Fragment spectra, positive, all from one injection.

{"Id": 1, "PrecursorMz": 480.3536, "PrecursorCharge": "1+", "msms": [[75.0443, 41, "C3H7O2+"], [81.0700, 9, "C6H9+"], [87.0441, 6, "C4H7O2+"], [95.0856, 12, "C7H11+"], [97.0648, 13, "C6H9O+"], [99.0804, 10, "C6H11O+"], [109.1013, 7, "C8H13+"], [113.0597, 16, "C6H9O2+"], [115.0753, 50, "C6H11O2+"], [117.0910, 100, "C6H13O2+"], [133.0859, 61, "C6H13O3+"], [149.1324, 7, "C11H17+"], [173.1173, 14, "C9H17O3+"], [175.1329, 26, "C9H19O3+"], [191.1275, 14, "C9H19O4+"], [197.1899, 6, "C13H25O+"], [249.1696, 25, "C12H25O5+"], [267.1801, 6, "C12H27O6+"]]}
Assignment: Likely formula C24H46O8 ([M+NH4]+, ion C24H50NO8+). RT 616 s.

{"Id": 2, "PrecursorMz": 245.1750, "PrecursorCharge": "1+", "msms": [[81.0700, 15, "C6H9+ (loss of C7H16O4)"], [83.0857, 58, "C6H11+ (loss of C7H14O4)"], [93.0700, 20, "C7H9+ (loss of C6H16O4)"], [95.0855, 15, "C7H11+ (loss of C6H14O4)"], [97.0648, 22, "C6H9O+ (loss of C7H16O3)"], [107.0855, 20, "C8H11+ (loss of C5H14O4)"], [111.0804, 44, "C7H11O+ (loss of C6H14O3)"], [121.1012, 12, "C9H13+ (loss of C4H12O4)"], [135.1168, 100, "C10H15+ (loss of C3H10O4)"], [139.0754, 20], [145.1010, 14, "C11H13+ (loss of C2H12O4)"], [153.1274, 71, "C10H17O+ (loss of C3H8O3)"], [157.0861, 25, "C8H13O3+ (loss of C5H12O)"], [163.1118, 27, "C11H15O+ (loss of C2H10O3)"], [175.0966, 23, "C8H15O4+ (loss of C5H10)"], [189.1121, 26, "C9H17O4+ (loss of C4H8)"], [227.1433, 14], [231.1592, 99, "C12H23O4+ (loss of CH2)"]]}
Assignment: Likely formula C13H24O4 ([M+H]+, ion C13H25O4+). RT 612 s.

{"Id": 3, "PrecursorMz": 548.3223, "PrecursorCharge": "1+", "msms": [[95.0856, 12, "C7H11+"], [107.0491, 5, "C7H7O+"], [135.0804, 66, "C9H11O+"], [141.0910, 4, "C8H13O2+"], [159.1016, 8, "C8H15O3+"], [161.0961, 9, "C11H13O+"], [173.0961, 17, "C12H13O+"], [191.1066, 9, "C12H15O2+"], [209.1172, 100, "C12H17O3+"], [363.2165, 18, "C21H31O5+ (loss of C9H15NO3)"]]}
Assignment: Likely formula C30H42O8 ([M+NH4]+, ion C30H46NO8+). RT 611 s.

{"Id": 4, "PrecursorMz": 321.2427, "PrecursorCharge": "1+", "msms": [[81.0700, 14, "C6H9+"], [93.0699, 19, "C7H9+"], [95.0855, 22, "C7H11+"], [107.0855, 46, "C8H11+"], [109.1012, 58, "C8H13+"], [119.0855, 13, "C9H11+"], [121.1011, 27, "C9H13+"], [123.1167, 43, "C9H15+ (loss of C11H18O3)"], [135.1167, 17, "C10H15+ (loss of C10H18O3)"], [147.1168, 22, "C11H15+ (loss of C9H18O3)"], [149.1325, 100, "C11H17+ (loss of C9H16O3)"], [159.1167, 15, "C12H15+ (loss of C8H18O3)"], [187.1479, 12, "C14H19+ (loss of C6H14O3)"], [257.2263, 26, "C19H29+ (loss of CH2O2 + H2O)"], [275.2368, 18, "C19H31O+ (loss of CH2O2)"], [285.2211, 45, "C20H29O+ (loss of 2 H2O)"], [303.2316, 84, "C20H31O2+ (loss of H2O)"], [321.2416, 16, "precursor"]]}
Assignment: The ion is C20H33O3+. RT 615 s.

{"Id": 5, "PrecursorMz": 284.2223, "PrecursorCharge": "1+", "msms": [[81.0700, 20, "C6H9+"], [83.0857, 12, "C6H11+"], [93.0700, 14, "C7H9+ (loss of C9H21NO3)"], [95.0855, 19, "C7H11+ (loss of C9H19NO3)"], [107.0856, 16, "C8H11+ (loss of C8H19NO3)"], [109.1012, 16, "C8H13+ (loss of C8H17NO3)"], [113.0233, 100, "C5H5O3+ (loss of C11H25N)"], [119.0855, 65, "C9H11+ (loss of C7H19NO3)"], [121.1012, 26, "C9H13+ (loss of C7H17NO3)"], [133.1012, 14, "C10H13+ (loss of C6H17NO3)"], [159.1170, 17], [175.1482, 21, "C13H19+ (loss of C3H11NO3)"], [199.1480, 12, "C15H19+ (loss of CH11NO3)"], [217.1590, 25, "C15H21O+ (loss of CH9NO2)"], [224.1655, 16, "C13H22NO2+ (loss of C3H8O)"], [235.1705, 14], [243.1355, 58], [249.1845, 19, "C16H25O2+ (loss of H2O + NH3)"]]}
Assignment: Likely formula C16H26O3 ([M+NH4]+, ion C16H30NO3+). RT 612 s.
Chance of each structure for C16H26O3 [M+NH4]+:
  COC(=O)C=C(C)CCC=C(C)CCC1OC1(C)C (0.12)
  not listed (0.88)

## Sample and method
Source given for the study: environmental samples
Acquired on: Q Exactive
Preparation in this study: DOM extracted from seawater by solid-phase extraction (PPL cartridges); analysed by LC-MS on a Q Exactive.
Sample metadata: method: Q Exactive LC-MS; material: coral reef seawater dissolved organic matter; extract: solid-phase extraction (PPL); setting: coral reef
Title: DOM - Curacao Coral Reef
